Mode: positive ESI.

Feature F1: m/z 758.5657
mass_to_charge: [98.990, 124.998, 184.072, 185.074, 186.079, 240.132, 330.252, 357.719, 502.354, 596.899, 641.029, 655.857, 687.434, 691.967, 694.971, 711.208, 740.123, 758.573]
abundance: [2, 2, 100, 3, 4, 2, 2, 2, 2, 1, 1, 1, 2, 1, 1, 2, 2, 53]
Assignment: [M+H]+ of PC 34:2, C42H80NO8P (rule-based lipid annotation). Retention time: 4.5 min.
Peak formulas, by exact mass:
m/z 184.072 C5H15NO4P+
m/z 758.573 C42H81NO8P+ (precursor)

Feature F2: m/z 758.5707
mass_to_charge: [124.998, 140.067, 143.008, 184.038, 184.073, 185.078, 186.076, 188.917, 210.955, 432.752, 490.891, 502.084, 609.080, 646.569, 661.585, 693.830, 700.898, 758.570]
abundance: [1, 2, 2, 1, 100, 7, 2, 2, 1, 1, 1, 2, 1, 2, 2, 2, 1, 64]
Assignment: phosphatidylcholine; PC 34:2; C42H80NO8P; [M+H]+. Sum composition; the individual chains are not resolved. Retention time: 4.5 min.
Peak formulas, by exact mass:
m/z 184.073 C5H15NO4P+
m/z 758.570 C42H81NO8P+ (precursor)

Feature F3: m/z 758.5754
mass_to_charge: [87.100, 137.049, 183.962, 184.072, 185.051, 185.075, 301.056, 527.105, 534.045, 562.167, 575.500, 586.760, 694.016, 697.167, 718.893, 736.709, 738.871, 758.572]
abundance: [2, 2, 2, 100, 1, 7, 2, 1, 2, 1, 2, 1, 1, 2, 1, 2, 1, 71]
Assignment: [M+H]+ of PC 34:2, C42H80NO8P. Estimated probability 1.00. Retention time: 4.6 min.
Peak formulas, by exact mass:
m/z 184.072 C5H15NO4P+
m/z 758.572 C42H81NO8P+ (precursor)

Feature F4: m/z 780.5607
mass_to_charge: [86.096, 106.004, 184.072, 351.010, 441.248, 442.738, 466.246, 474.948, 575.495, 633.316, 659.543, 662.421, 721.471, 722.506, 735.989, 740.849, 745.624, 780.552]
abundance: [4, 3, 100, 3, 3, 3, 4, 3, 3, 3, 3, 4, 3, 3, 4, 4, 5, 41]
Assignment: Composition C42H80NNaO8P+; not identified further. Another ion of the same compound would help confirm this. Estimated probability 0.92. Retention time: 4.6 min.

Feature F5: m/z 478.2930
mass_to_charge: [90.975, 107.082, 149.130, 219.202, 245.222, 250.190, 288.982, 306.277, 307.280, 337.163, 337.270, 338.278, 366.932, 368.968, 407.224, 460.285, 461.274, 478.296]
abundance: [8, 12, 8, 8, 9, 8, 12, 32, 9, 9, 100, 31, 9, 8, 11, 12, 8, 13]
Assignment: LPE 18:2, C23H44NO7P, [M+H]+; lysophosphatidylethanolamine by its class-specific fragments. Retention time: 4.2 min.
Peak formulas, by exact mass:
m/z 306.277 C20H36NO+
m/z 337.270 C21H37O3+
m/z 460.285 C23H43NO6P+
m/z 478.296 C23H45NO7P+ (precursor)

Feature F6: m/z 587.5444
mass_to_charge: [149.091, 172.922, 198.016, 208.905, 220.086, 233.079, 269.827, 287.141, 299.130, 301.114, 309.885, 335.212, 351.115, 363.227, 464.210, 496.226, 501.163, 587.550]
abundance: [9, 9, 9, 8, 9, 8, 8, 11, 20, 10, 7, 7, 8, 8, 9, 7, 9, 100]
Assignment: No annotation. Retention time: 5.1 min.

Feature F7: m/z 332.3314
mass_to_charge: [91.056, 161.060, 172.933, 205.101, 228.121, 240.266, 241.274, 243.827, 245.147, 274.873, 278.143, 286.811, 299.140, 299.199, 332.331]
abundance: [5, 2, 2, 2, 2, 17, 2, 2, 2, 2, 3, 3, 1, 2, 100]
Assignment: [M]+ of C23H42N: Benzyl-dimethyl-tetradecylammonium, CCCCCCCCCCCCCC[N+](C)(C)Cc1ccccc1, or an isomer much like it. Estimated probability 1.00. Retention time: 4.7 min.
Peak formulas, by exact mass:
m/z 91.056 C7H7+
m/z 240.266 C16H34N+
m/z 332.331 C23H42N+ (precursor)
Possible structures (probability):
Benzyl-dimethyl-tetradecylammonium, CCCCCCCCCCCCCC[N+](C)(C)Cc1ccccc1 as [M]+ (0.39)
Piptamine(antibiotic), CCCCCCCCCCCCCCCN(C)Cc1ccccc1 as [M+H]+ (0.04)
N-benzylhexadecan-1-amine, CCCCCCCCCCCCCCCCNCc1ccccc1 as [M+H]+ (0.04)
other (0.53)

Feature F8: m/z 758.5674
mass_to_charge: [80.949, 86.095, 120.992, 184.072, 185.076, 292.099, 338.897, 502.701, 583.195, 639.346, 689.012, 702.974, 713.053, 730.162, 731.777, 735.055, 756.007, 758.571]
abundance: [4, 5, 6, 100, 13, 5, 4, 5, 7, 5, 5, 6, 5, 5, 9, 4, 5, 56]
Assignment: Lipid: PC 34:2 (C42H80NO8P, [M+H]+). Only the total of carbons and double bonds is known. Retention time: 4.3 min.
Peak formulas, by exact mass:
m/z 86.095 C5H12N+
m/z 184.072 C5H15NO4P+
m/z 758.571 C42H81NO8P+ (precursor)

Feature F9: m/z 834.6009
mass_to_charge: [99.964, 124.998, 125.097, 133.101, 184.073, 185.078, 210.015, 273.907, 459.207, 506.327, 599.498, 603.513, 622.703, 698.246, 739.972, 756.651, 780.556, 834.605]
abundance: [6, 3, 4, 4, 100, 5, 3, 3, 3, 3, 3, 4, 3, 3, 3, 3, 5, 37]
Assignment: Fragments are those of a phosphatidylcholine. Mass fits PC 40:6, C48H84NO8P, as [M+H]+. Sum composition; the individual chains are not resolved. Retention time: 4.9 min.
Peak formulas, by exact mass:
m/z 133.101 C10H13+
m/z 184.073 C5H15NO4P+
m/z 780.556 C44H79NO8P+
m/z 834.605 C48H85NO8P+ (precursor)

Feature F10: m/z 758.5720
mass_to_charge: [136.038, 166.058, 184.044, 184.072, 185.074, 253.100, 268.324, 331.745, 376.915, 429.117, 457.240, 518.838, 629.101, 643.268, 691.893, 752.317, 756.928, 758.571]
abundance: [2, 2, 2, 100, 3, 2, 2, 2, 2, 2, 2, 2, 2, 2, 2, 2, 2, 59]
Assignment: Fragments are those of a phosphatidylcholine. Mass fits PC 34:2, C42H80NO8P, as [M+H]+. Sum composition; the individual chains are not resolved. Retention time: 4.4 min.
Peak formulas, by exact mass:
m/z 184.072 C5H15NO4P+
m/z 758.571 C42H81NO8P+ (precursor)

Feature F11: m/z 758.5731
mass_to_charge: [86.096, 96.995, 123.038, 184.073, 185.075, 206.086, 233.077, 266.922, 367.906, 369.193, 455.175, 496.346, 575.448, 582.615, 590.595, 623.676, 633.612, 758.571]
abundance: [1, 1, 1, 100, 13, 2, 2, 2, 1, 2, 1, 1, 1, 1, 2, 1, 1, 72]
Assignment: Level 3: PC 34:2 | C42H80NO8P | [M+H]+. Only the total of carbons and double bonds is known. Retention time: 4.6 min.
Peak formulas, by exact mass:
m/z 184.073 C5H15NO4P+
m/z 758.571 C42H81NO8P+ (precursor)

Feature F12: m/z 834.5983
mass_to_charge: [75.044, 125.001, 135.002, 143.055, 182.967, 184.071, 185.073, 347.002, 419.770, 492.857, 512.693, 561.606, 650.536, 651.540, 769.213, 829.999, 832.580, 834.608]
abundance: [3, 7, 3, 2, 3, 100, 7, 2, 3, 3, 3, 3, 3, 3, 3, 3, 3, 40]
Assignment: [M+H]+ of PC 40:6, C48H84NO8P (rule-based lipid annotation). Sum composition; the individual chains are not resolved. Retention time: 4.9 min.
Peak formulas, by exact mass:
m/z 125.001 C2H6O4P+
m/z 184.071 C5H15NO4P+
m/z 834.608 C48H85NO8P+ (precursor)

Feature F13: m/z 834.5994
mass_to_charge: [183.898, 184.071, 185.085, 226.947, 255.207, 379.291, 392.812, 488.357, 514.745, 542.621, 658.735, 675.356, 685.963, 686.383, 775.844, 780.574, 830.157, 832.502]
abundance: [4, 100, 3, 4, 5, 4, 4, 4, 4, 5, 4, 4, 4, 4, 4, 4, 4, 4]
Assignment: phosphatidylcholine; PC 40:6; C48H84NO8P; [M+H]+. Retention time: 4.8 min.
Peak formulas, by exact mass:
m/z 184.071 C5H15NO4P+

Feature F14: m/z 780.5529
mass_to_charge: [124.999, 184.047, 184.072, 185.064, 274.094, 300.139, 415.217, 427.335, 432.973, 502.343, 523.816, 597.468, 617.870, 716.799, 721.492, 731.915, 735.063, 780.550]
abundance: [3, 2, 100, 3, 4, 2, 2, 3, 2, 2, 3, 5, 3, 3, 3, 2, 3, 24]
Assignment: Composition C42H80NNaO8P+; not identified further. Likely class: Glycerophospholipids. Another ion of the same compound would help confirm this. Estimated probability 0.96. Retention time: 4.6 min.

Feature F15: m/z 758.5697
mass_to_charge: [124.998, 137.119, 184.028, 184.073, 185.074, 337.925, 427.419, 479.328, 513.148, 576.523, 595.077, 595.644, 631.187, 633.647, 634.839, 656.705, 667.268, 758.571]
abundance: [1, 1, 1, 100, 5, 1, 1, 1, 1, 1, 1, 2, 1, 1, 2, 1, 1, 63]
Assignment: phosphatidylcholine; PC 34:2; C42H80NO8P; [M+H]+. Only the total of carbons and double bonds is known. Retention time: 4.6 min.
Peak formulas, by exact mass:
m/z 184.073 C5H15NO4P+
m/z 758.571 C42H81NO8P+ (precursor)

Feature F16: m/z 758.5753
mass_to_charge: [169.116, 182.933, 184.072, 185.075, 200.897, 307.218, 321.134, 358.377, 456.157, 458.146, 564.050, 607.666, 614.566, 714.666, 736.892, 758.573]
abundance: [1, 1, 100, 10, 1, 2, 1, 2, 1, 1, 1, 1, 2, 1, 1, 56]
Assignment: Likely formula C42H80NO8P ([M+H]+, ion C42H81NO8P+). Estimated probability 0.93. Retention time: 4.6 min.
Peak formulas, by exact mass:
m/z 184.072 C5H15NO4P+

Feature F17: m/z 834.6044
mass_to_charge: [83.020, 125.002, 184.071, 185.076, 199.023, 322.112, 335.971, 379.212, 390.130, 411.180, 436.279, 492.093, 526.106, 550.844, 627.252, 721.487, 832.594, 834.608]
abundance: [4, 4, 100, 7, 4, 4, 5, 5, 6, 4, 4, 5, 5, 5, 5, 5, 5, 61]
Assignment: Level 3: PC 40:6 | C48H84NO8P | [M+H]+. Sum composition; the individual chains are not resolved. Retention time: 4.8 min.

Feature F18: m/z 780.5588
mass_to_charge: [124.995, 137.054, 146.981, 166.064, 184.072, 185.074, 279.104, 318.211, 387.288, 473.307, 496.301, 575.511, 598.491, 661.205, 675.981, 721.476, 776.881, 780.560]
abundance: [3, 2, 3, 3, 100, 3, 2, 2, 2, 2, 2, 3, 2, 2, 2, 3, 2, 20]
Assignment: Likely formula C44H78NO8P ([M+H]+, ion C44H79NO8P+). Estimated probability 0.94. Retention time: 4.9 min.
Peak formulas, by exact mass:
m/z 184.072 C5H15NO4P+
m/z 780.560 C44H79NO8P+ (precursor)

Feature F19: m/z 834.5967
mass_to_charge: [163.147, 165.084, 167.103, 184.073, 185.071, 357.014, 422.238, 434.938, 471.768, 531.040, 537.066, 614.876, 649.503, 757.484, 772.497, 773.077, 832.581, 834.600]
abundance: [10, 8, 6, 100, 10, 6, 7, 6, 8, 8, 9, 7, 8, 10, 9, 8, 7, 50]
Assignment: Lipid: PC 40:6 (C48H84NO8P, [M+H]+). Only the total of carbons and double bonds is known. Retention time: 4.7 min.
Peak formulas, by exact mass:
m/z 163.147 C12H19+
m/z 184.073 C5H15NO4P+
m/z 834.600 C48H85NO8P+ (precursor)

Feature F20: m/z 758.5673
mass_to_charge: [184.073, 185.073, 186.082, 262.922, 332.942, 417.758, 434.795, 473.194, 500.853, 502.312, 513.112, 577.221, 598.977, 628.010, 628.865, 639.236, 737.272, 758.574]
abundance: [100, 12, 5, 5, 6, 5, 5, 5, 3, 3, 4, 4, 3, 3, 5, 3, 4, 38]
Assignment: Fragments are those of a phosphatidylcholine. Mass fits PC 34:2, C42H80NO8P, as [M+H]+. Sum composition; the individual chains are not resolved. Retention time: 4.3 min.
Peak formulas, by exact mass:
m/z 184.073 C5H15NO4P+
m/z 758.574 C42H81NO8P+ (precursor)

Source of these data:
Organism or sample type: Homo sapiens
Instrument: maXis
Preparation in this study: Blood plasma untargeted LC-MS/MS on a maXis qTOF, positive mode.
Material: blood plasma
Method: LC-MS/MS positive mode maXis
Time: 060 min after dosing
Clinical group: before antibiotics
Treatment: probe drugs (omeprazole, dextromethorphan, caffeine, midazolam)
Study: INN - Drug Metabolism Blood
